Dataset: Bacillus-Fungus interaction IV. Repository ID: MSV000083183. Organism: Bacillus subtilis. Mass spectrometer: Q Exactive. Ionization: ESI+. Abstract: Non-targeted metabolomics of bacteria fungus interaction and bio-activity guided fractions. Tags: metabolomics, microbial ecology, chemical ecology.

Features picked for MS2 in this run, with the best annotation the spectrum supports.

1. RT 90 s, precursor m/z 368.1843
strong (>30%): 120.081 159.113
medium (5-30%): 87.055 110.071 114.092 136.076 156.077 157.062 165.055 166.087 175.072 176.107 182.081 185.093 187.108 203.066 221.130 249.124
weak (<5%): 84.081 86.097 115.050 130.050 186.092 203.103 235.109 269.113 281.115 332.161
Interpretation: Likely formula C17H25N3O6 ([M+H]+, ion C17H26N3O6+). Confidence 0.99.
Annotated peaks: 269.113 C12H17N2O5+ loss of C5H9NO; 249.124 C13H17N2O3+ loss of C4H9NO3; 221.130 C12H17N2O2+ loss of C5H9NO4; 203.066 C7H11N2O5+ loss of C10H15NO; 187.108 C8H15N2O3+ loss of C9H11NO3; 185.093 C8H13N2O3+ loss of C9H13NO3; 182.081 C9H12NO3+ loss of C8H14N2O3; 176.107 C11H14NO+ loss of C6H12N2O5; 175.072 C6H11N2O4+ loss of C11H15NO2; 166.087 C9H12NO2+; 165.055 C9H9O3+; 159.113 C7H15N2O2+; 157.062 C6H9N2O3+; 156.077 C6H10N3O2+; 136.076 C8H10NO+; 120.081 C8H10N+; 115.050 C4H7N2O2+; 114.092 C6H12NO+; 110.071 C5H8N3+; 87.055 C3H7N2O+

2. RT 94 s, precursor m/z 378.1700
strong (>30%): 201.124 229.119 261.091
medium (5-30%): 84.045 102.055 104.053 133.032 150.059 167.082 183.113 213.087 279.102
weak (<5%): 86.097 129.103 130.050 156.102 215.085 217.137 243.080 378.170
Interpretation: Likely formula C15H27N3O6S ([M+H]+, ion C15H28N3O6S+). Confidence 0.96.
Annotated peaks: 378.170 C15H28N3O6S+ precursor; 279.102 C10H19N2O5S+ loss of C5H9NO; 261.091 C10H17N2O4S+ loss of C5H11NO2; 243.080 C10H15N2O3S+ loss of C5H13NO3; 229.119 C10H17N2O4+ loss of C5H11NO2S; 215.085 C9H15N2O2S+ loss of C6H13NO4; 213.087 C9H13N2O4+ loss of C6H15NO2S; 201.124 C9H17N2O3+ loss of C6H11NO3S; 183.113 C9H15N2O2+ loss of C6H13NO4S; 167.082 C8H11N2O2+; 150.059 C5H12NO2S+; 133.032 C5H9O2S+; 104.053 C4H10NS+; 102.055 C4H8NO2+; 84.045 C4H6NO+
Chance of each structure for C15H27N3O6S [M+H]+: Val-Glu-Met, CSCCC(NC(=O)C(CCC(=O)O)NC(=O)C(N)C(C)C)C(=O)O (0.44); Glu-Val-Met, CSCCC(NC(=O)C(NC(=O)C(N)CCC(=O)O)C(C)C)C(=O)O (0.03); other (0.53)

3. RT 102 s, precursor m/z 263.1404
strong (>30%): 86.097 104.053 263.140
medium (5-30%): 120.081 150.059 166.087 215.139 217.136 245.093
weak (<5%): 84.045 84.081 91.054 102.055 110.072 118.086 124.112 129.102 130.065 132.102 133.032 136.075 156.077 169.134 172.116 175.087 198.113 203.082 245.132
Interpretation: The ion is C14H19N2O3+. Possibly formed in the source. Confidence 0.96.
Annotated peaks: 263.140 C14H19N2O3+ precursor; 203.082 C11H11N2O2+ loss of C3H8O; 175.087 C10H11N2O+ loss of C4H8O2; 166.087 C9H12NO2+ loss of C5H7NO; 132.102 C6H14NO2+ loss of C8H5NO; 120.081 C8H10N+ loss of C6H9NO3; 86.097 C5H12N+ loss of C9H7NO3

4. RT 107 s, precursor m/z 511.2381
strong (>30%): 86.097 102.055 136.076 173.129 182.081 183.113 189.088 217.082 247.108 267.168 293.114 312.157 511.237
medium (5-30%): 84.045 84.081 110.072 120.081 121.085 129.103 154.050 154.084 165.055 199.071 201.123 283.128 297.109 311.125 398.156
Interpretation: Likely formula C23H34N4O9 ([M+H]+, ion C23H35N4O9+). Likely class: Polypeptides. Confidence 0.99.
Annotated peaks: 511.237 C23H35N4O9+ precursor; 398.156 C17H24N3O8+ loss of C6H11NO; 312.157 C14H22N3O5+ loss of C9H13NO4; 311.125 C14H19N2O6+; 297.109 C13H17N2O6+; 293.114 C14H17N2O5+; 283.128 C13H19N2O5+; 247.108 C13H15N2O3+; 217.082 C8H13N2O5+; 201.123 C9H17N2O3+; 199.071 C8H11N2O4+; 189.088 C7H13N2O4+; 183.113 C9H15N2O2+; 182.081 C9H12NO3+; 173.129 C8H17N2O2+; 165.055 C9H9O3+; 154.050 C7H8NO3+; 136.076 C8H10NO+; 129.103 C6H13N2O+; 120.081 C8H10N+; 110.072 C5H8N3+; 102.055 C4H8NO2+; 86.097 C5H12N+; 84.081 C5H10N+; 84.045 C4H6NO+

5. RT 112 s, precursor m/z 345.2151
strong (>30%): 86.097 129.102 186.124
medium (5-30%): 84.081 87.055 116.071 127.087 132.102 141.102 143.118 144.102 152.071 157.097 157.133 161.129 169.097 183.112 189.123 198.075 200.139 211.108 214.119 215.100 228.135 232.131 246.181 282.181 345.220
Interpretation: Likely formula C15H28N4O5 ([M+H]+, ion C15H29N4O5+). Confidence 0.95.
Annotated peaks: 282.181 C14H24N3O3+ loss of CH5NO2; 246.181 C11H24N3O3+ loss of C4H5NO2; 228.135 C10H18N3O3+ loss of C5H11NO2; 214.119 C9H16N3O3+ loss of C6H13NO2; 211.108 C10H15N2O3+ loss of C5H14N2O2; 200.139 C9H18N3O2+ loss of C6H11NO3; 189.123 C8H17N2O3+ loss of C7H12N2O2; 186.124 C8H16N3O2+ loss of C7H13NO3; 183.112 C9H15N2O2+ loss of C6H14N2O3; 169.097 C8H13N2O2+ loss of C7H16N2O3; 161.129 C7H17N2O2+ loss of C8H12N2O3; 157.133 C8H17N2O+ loss of C7H12N2O4; 157.097 C7H13N2O2+ loss of C8H16N2O3; 152.071 C8H10NO2+ loss of C7H19N3O3; 144.102 C7H14NO2+; 143.118 C7H15N2O+; 141.102 C7H13N2O+; 132.102 C6H14NO2+; 129.102 C6H13N2O+; 127.087 C6H11N2O+; 116.071 C5H10NO2+; 87.055 C3H7N2O+; 86.097 C5H12N+; 84.081 C5H10N+
